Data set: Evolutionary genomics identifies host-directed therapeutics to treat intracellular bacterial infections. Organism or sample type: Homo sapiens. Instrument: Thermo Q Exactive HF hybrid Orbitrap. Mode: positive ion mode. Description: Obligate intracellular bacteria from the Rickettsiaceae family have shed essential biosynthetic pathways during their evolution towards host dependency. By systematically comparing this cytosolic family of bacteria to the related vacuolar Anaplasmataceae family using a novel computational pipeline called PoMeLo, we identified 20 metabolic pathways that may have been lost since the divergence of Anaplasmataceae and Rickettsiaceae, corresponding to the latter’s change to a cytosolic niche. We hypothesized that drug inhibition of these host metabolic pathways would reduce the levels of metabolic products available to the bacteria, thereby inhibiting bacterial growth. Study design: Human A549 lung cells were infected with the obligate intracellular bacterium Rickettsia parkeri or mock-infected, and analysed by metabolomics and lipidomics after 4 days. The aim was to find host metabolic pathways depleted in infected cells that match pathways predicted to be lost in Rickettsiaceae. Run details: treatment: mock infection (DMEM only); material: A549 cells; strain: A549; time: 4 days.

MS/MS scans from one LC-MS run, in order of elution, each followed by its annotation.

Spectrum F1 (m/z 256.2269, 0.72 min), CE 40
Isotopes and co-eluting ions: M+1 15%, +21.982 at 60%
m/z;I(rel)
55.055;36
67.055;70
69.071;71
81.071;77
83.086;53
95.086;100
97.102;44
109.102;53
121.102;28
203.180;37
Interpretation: Likely formula C15H26O2 ([M+NH4]+, ion C15H30NO2+).
Peak formulas, by exact mass: m/z 203.180 C15H23+ (loss of 2 H2O + NH3); m/z 121.102 C9H13+; m/z 109.102 C8H13+; m/z 97.102 C7H13+; m/z 95.086 C7H11+; m/z 83.086 C6H11+; m/z 81.071 C6H9+; m/z 69.071 C5H9+; m/z 67.055 C5H7+; m/z 55.055 C4H7+

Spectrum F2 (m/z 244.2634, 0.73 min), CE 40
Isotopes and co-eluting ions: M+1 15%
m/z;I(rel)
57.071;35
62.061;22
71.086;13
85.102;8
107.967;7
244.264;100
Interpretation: Composition C15H34NO+; not identified further.
Peak formulas, by exact mass: m/z 244.264 C15H34NO+ precursor; m/z 85.102 C6H13+; m/z 71.086 C5H11+; m/z 62.061 C2H8NO+; m/z 57.071 C4H9+

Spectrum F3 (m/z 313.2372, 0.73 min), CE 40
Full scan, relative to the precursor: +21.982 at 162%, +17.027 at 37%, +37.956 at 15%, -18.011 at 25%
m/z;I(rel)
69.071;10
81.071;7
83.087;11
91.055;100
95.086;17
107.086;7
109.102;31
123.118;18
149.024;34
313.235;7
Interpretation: Composition C18H33O4+; not identified further.
Peak formulas, by exact mass: m/z 123.118 C9H15+; m/z 109.102 C8H13+; m/z 107.086 C8H11+; m/z 95.086 C7H11+; m/z 91.055 C7H7+; m/z 83.087 C6H11+; m/z 81.071 C6H9+; m/z 69.071 C5H9+

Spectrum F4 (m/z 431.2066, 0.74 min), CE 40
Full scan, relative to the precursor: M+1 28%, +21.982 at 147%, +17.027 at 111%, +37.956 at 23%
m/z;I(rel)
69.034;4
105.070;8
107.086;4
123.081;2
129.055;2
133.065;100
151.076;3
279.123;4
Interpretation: Likely formula C24H30O7 ([M+H]+, ion C24H31O7+). Class: Benzene and substituted derivatives.
Peak formulas, by exact mass: m/z 279.123 C15H19O5+; m/z 133.065 C9H9O+; m/z 105.070 C8H9+; m/z 69.034 C4H5O+

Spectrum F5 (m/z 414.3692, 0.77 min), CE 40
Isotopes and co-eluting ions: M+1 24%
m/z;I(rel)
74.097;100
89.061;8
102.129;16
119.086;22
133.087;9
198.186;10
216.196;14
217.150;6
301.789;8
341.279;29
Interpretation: C23H48N3O3+ fits the precursor and fragments; [M+H]+ of C23H47N3O3. Structure not assigned.
Peak formulas, by exact mass: m/z 216.196 C12H26NO2+; m/z 198.186 C12H24NO+; m/z 119.086 C9H11+; m/z 102.129 C6H16N+; m/z 74.097 C4H12N+

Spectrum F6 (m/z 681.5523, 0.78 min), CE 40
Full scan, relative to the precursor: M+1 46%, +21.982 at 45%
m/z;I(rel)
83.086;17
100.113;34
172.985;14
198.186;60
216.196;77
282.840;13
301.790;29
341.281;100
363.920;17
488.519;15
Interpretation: Composition C38H73N4O6+; not identified further.
Peak formulas, by exact mass: m/z 341.281 C19H37N2O3+; m/z 198.186 C12H24NO+; m/z 100.113 C6H14N+; m/z 83.086 C6H11+

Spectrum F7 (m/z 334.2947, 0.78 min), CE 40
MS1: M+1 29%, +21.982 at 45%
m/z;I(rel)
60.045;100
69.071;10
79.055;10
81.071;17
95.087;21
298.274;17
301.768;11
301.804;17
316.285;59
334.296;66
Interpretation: Likely formula C18H39NO4 ([M+H]+, ion C18H40NO4+).
Peak formulas, by exact mass: m/z 334.296 C18H40NO4+ precursor; m/z 316.285 C18H38NO3+ (loss of H2O); m/z 95.087 C7H11+; m/z 81.071 C6H9+; m/z 79.055 C6H7+; m/z 69.071 C5H9+; m/z 60.045 C2H6NO+

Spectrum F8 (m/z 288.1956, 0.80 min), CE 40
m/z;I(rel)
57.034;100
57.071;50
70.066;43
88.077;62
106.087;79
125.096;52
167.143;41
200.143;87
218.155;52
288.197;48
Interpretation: Composition C18H26NO2+; not identified further.
Peak formulas, by exact mass: m/z 288.197 C18H26NO2+ precursor; m/z 218.155 C14H20NO+ (loss of C4H6O); m/z 167.143 C11H19O+; m/z 125.096 C8H13O+; m/z 106.087 C4H12NO2+; m/z 88.077 C4H10NO+; m/z 70.066 C4H8N+; m/z 57.071 C4H9+; m/z 57.034 C3H5O+

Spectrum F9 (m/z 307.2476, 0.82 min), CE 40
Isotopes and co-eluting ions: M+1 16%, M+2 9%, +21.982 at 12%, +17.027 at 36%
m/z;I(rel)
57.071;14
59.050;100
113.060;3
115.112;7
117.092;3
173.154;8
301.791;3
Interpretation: Likely formula C16H34O5 ([M+H]+, ion C16H35O5+). Class: Organooxygen compounds.
Chance of each structure for C16H34O5 [M+H]+: CCCCOCC(C)OCC(C)OCC(C)OCC(C)O, p=0.30; 3-[3-[3-(3-butoxypropoxy)propoxy]propoxy]propan-1-ol, CCCCOCCCOCCCOCCCOCCCO, p=0.24; 2-[2-[2-(2-butoxypropoxy)propoxy]propoxy]propan-1-ol, CCCCOC(C)COC(C)COC(C)COC(C)CO, p=0.05; none of these, p=0.41
Peak formulas, by exact mass: m/z 173.154 C10H21O2+; m/z 115.112 C7H15O+; m/z 59.050 C3H7O+; m/z 57.071 C4H9+

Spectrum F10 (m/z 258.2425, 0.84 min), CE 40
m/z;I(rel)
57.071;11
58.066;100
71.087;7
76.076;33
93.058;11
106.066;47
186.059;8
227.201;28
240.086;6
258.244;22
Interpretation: Likely formula C15H31NO2 ([M+H]+, ion C15H32NO2+). Class: Fatty Acyls.
Chance of each structure for C15H31NO2 [M+H]+: N-(2-hydroxyethyl)-N-methyldodecanamide, CCCCCCCCCCCC(=O)N(C)CCO, p=0.10; none of these, p=0.90
Peak formulas, by exact mass: m/z 258.244 C15H32NO2+ precursor; m/z 227.201 C14H27O2+ (loss of CH5N); m/z 76.076 C3H10NO+; m/z 71.087 C5H11+; m/z 58.066 C3H8N+; m/z 57.071 C4H9+

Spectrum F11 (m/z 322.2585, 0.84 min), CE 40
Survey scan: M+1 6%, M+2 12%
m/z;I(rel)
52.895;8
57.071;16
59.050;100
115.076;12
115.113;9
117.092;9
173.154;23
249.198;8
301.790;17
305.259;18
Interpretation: Likely formula C16H32O5 ([M+NH4]+, ion C16H36NO5+). Class: Organooxygen compounds.
Peak formulas, by exact mass: m/z 173.154 C10H21O2+; m/z 117.092 C6H13O2+; m/z 115.113 C7H15O+; m/z 115.076 C6H11O2+; m/z 59.050 C3H7O+; m/z 57.071 C4H9+

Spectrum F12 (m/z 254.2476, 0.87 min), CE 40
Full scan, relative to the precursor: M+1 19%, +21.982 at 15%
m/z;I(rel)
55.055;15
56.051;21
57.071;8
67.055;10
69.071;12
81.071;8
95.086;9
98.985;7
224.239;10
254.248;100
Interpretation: Composition C16H32NO+; not identified further.
Peak formulas, by exact mass: m/z 254.248 C16H32NO+ precursor; m/z 224.239 C15H30N+ (loss of CH2O); m/z 95.086 C7H11+; m/z 81.071 C6H9+; m/z 69.071 C5H9+; m/z 67.055 C5H7+; m/z 57.071 C4H9+; m/z 56.051 C3H6N+; m/z 55.055 C4H7+
